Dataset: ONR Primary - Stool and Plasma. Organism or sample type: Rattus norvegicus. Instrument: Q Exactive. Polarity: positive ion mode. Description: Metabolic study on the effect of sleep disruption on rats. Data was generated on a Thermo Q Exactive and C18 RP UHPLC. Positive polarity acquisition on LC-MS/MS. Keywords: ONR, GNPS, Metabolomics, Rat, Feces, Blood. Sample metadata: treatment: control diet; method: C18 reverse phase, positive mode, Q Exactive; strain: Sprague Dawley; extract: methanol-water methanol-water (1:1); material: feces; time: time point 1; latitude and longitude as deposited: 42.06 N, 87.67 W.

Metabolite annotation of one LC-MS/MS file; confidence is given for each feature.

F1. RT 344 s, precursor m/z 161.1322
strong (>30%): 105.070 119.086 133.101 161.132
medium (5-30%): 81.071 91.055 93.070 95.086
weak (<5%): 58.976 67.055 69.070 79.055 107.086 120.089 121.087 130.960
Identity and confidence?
The ion is C12H17+. Estimated probability 0.99.

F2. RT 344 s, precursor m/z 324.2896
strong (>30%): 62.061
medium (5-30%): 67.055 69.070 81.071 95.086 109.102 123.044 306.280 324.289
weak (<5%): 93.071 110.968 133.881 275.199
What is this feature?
[M+H]+ of NAE 18:2, C20H37NO2 (rule-based lipid annotation). Double-bond position and branching are not determined.

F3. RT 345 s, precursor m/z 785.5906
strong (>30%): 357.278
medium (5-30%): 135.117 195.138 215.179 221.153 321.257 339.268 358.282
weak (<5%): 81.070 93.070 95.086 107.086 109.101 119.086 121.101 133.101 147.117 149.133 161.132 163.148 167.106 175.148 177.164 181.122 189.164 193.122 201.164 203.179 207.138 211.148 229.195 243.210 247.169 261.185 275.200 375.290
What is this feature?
The ion is C48H81O8+. Likely class: Steroids and steroid derivatives. Estimated probability 1.00.
Chance of each structure for C24H40O4 [2M+H]+: 30% Deoxycholic acid, CC(CCC(=O)O)C1CCC2C3CCC4CC(O)CCC4(C)C3CC(O)C12C; 13% ChenoDeoxyCholic acid, CC(CCC(=O)O)C1CCC2C3C(O)CC4CC(O)CCC4(C)C3CCC12C; 5% Hyodeoxycholic acid, CC(CCC(=O)O)C1CCC2C3CC(O)C4CC(O)CCC4(C)C3CCC12C; 4% CC(CCC(=O)O)C1CCC2C3CCC4CC(O)CCC4(C)C3C(O)CC12C; 3% 1beta,3alpha-Dihydroxy-5beta-cholan-24-oic Acid, CC(CCC(=O)O)C1CCC2C3CCC4CC(O)CC(O)C4(C)C3CCC12C; 45% other

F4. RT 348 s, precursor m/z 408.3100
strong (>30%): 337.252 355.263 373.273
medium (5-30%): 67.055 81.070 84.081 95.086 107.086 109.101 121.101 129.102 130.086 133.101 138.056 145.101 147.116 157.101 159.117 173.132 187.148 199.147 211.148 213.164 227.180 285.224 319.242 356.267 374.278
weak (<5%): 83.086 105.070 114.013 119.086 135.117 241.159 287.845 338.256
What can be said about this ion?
The ion is C24H42NO4+. Estimated probability 1.00.

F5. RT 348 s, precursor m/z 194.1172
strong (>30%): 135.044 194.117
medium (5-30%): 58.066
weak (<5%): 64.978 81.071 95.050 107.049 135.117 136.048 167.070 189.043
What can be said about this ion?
The ion is C11H16NO2+. Estimated probability 1.00.
Chance of each structure for C11H16NO2 [M]+: 30% (4-carboxyphenyl)methyl-trimethylazanium, C[N+](C)(C)Cc1ccc(C(=O)O)cc1; 70% other

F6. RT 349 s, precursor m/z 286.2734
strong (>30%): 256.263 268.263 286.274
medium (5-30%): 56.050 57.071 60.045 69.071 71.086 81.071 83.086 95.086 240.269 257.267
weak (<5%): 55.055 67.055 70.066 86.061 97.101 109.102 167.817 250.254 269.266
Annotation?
The ion is C17H36NO2+. Likely class: Organooxygen compounds. Estimated probability 1.00.

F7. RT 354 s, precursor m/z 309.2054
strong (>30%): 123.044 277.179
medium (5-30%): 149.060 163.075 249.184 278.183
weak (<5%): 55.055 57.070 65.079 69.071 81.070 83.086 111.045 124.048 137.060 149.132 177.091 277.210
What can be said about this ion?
Likely formula C18H28O4 ([M+H]+, ion C18H29O4+). Estimated probability 0.99.
Chance of each structure for C18H28O4 [M+H]+: 16% COC(=O)CCCCCCCCCCc1cc(O)cc(O)c1 (in silico); 84% other

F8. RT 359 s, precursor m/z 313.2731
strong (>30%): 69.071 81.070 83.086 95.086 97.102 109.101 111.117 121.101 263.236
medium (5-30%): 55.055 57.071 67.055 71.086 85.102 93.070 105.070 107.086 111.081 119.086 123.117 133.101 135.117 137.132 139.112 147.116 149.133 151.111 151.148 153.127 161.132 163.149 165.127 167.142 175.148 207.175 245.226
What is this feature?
The ion is C19H37O3+. Estimated probability 1.00.

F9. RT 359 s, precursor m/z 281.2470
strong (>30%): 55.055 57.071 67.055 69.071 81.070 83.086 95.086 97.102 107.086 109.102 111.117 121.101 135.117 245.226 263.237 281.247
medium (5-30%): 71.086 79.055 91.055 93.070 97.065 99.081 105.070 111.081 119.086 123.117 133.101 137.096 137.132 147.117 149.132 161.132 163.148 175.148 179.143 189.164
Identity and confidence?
The ion is C18H33O2+. Likely class: Fatty Acyls. Estimated probability 1.00.

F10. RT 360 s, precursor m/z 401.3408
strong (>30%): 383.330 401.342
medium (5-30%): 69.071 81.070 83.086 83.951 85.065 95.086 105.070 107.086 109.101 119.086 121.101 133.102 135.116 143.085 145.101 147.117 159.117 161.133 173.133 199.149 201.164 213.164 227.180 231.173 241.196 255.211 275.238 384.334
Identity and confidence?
The ion is C27H45O2+. Likely class: Steroids and steroid derivatives. Estimated probability 1.00.

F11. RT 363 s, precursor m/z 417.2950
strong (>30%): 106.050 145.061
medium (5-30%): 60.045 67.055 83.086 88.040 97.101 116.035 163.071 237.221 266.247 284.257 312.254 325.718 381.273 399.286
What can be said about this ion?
Likely formula C21H40N2O6 ([M+H]+, ion C21H41N2O6+). Likely class: Carboxylic acids and derivatives. Estimated probability 0.98.
Chance of each structure for C21H40N2O6 [M+H]+: 15% CCCCCCCCCCCCCC(O)CC(=O)NCC(=O)NC(CO)C(=O)O (in silico); 6% CC(C)CCCCCCCCCCC(O)CC(=O)NCC(=O)NC(CO)C(=O)O (in silico); 79% other

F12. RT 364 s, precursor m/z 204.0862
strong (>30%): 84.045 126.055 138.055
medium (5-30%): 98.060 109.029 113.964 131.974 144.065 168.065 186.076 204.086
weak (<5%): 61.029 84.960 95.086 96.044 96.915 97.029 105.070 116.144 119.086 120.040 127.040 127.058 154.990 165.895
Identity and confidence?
The ion is C8H14NO5+. Estimated probability 1.00.

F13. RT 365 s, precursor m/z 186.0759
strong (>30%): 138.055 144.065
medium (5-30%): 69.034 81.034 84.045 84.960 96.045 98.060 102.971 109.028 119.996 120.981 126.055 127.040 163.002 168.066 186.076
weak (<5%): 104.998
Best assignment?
The ion is C8H12NO4+. Estimated probability 1.00.

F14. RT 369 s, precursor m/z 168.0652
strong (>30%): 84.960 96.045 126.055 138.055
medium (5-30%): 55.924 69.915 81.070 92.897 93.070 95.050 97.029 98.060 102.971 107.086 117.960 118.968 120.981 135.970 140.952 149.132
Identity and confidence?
Likely formula C8H9NO3 ([M+H]+, ion C8H10NO3+). Estimated probability 0.96.

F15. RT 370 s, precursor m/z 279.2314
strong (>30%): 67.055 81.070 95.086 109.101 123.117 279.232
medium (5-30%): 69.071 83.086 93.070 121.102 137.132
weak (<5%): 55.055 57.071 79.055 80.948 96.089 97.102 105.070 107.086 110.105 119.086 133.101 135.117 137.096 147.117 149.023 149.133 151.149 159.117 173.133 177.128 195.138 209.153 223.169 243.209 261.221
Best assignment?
The ion is C18H31O2+. Likely class: Fatty Acyls. Estimated probability 1.00.

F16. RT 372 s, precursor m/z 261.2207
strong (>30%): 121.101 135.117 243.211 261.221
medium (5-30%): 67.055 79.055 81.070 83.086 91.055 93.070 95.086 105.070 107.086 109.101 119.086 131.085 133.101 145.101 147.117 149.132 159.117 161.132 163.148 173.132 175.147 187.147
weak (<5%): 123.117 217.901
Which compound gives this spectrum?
The ion is C18H29O+. Estimated probability 1.00.

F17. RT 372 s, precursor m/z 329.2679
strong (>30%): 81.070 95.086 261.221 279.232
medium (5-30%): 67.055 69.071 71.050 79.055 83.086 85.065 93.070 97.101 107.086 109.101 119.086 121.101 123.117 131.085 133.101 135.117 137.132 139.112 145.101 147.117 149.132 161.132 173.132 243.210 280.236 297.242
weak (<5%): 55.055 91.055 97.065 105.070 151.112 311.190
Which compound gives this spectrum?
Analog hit: FA 18:1;O methyl ester | [M+H-H2O]+ | delta +34.0055 | +H2O2. Ion formula C19H37O4+. The link is tentative.

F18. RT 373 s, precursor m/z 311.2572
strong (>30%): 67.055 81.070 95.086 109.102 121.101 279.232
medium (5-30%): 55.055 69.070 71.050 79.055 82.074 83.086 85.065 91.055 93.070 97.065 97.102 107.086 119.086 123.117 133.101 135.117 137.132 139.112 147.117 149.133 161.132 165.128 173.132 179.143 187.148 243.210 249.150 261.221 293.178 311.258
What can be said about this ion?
The ion is C19H35O3+. Estimated probability 1.00.
